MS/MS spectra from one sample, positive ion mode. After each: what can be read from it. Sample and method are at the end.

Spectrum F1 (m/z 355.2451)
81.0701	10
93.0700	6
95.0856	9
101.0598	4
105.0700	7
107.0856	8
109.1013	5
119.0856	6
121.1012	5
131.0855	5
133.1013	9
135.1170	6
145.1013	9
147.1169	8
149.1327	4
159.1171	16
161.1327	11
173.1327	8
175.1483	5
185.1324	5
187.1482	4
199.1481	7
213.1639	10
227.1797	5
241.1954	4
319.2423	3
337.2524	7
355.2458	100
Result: Formula only (level 4): C18H36O5, [M+Na]+. Elutes at 269 s.
Assigned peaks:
81.0701 C6H9+
93.0700 C7H9+
95.0856 C7H11+
101.0598 C5H9O2+
105.0700 C8H9+
107.0856 C8H11+
109.1013 C8H13+
119.0856 C9H11+
121.1012 C9H13+
131.0855 C10H11+
133.1013 C10H13+
135.1170 C10H15+
145.1013 C11H13+
147.1169 C11H15+
149.1327 C11H17+
159.1171 C12H15+
161.1327 C12H17+
173.1327 C13H17+
175.1483 C13H19+
185.1324 C14H17+
187.1482 C14H19+
199.1481 C15H19+
213.1639 C16H21+
227.1797 C17H23+
355.2458 C18H36NaO5+ (precursor)

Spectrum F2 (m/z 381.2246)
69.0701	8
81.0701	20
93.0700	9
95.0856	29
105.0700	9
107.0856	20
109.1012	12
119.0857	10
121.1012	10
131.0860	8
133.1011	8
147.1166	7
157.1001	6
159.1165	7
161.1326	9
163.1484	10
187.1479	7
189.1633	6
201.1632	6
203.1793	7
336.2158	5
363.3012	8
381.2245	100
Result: Composition C19H34NaO6+; not identified further. Another ion of the same compound would help confirm this. Elutes at 284 s.
Assigned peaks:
69.0701 C5H9+
81.0701 C6H9+
93.0700 C7H9+
95.0856 C7H11+
105.0700 C8H9+
107.0856 C8H11+
109.1012 C8H13+
119.0857 C9H11+
121.1012 C9H13+
131.0860 C10H11+
133.1011 C10H13+
147.1166 C11H15+
159.1165 C12H15+
161.1326 C12H17+
163.1484 C12H19+
187.1479 C14H19+
189.1633 C14H21+
201.1632 C15H21+
203.1793 C15H23+
381.2245 C19H34NaO6+ (precursor)

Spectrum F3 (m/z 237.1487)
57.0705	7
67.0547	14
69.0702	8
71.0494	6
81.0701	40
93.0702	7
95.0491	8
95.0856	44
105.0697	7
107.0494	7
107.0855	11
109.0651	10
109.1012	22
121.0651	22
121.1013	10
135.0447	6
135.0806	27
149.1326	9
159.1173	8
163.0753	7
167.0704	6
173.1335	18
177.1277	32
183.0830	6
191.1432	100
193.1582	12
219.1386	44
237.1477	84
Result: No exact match. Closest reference: 5-(6-Methyl-6-hydroxyheptyl)furan-2(5H)-one, CC(C)(O)CCCCCC1C=CC(=O)O1 ([M+H-H2O]+ 195.1380), shifted by +42.0106 (+C2H2O). Ion formula C14H21O3+. Treat the relationship as a lead only. Elutes at 290 s.
Assigned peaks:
57.0705 C4H9+
67.0547 C5H7+
69.0702 C5H9+
81.0701 C6H9+
93.0702 C7H9+
95.0491 C6H7O+
95.0856 C7H11+
105.0697 C8H9+
107.0494 C7H7O+
107.0855 C8H11+
109.0651 C7H9O+
109.1012 C8H13+
121.0651 C8H9O+
121.1013 C9H13+
135.0806 C9H11O+
149.1326 C11H17+ (C3H4O3 lost)
159.1173 C12H15+ (C2H6O3 lost)
163.0753 C10H11O2+ (C4H10O lost)
167.0704 C9H11O3+ (C5H10 lost)
177.1277 C12H17O+ (C2H4O2 lost)
191.1432 C13H19O+ (CH2O2 lost)
219.1386 C14H19O2+ (H2O lost)
237.1477 C14H21O3+ (precursor)

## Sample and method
Organism or sample type: Mus musculus
MS platform: Q Exactive
Preparation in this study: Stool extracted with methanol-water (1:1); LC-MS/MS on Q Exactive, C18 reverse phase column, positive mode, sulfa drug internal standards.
Sample metadata: material: stool; method: C18 reverse phase, positive mode, Q Exactive; sleep: sleep deprivation; extract: methanol-water (1:1); latitude and longitude as deposited: 42.06 N, 87.67 W; time: pre sleep deprivation; strain: C57BL/6N; treatment: MV
Data set: ONR Primary - Stool
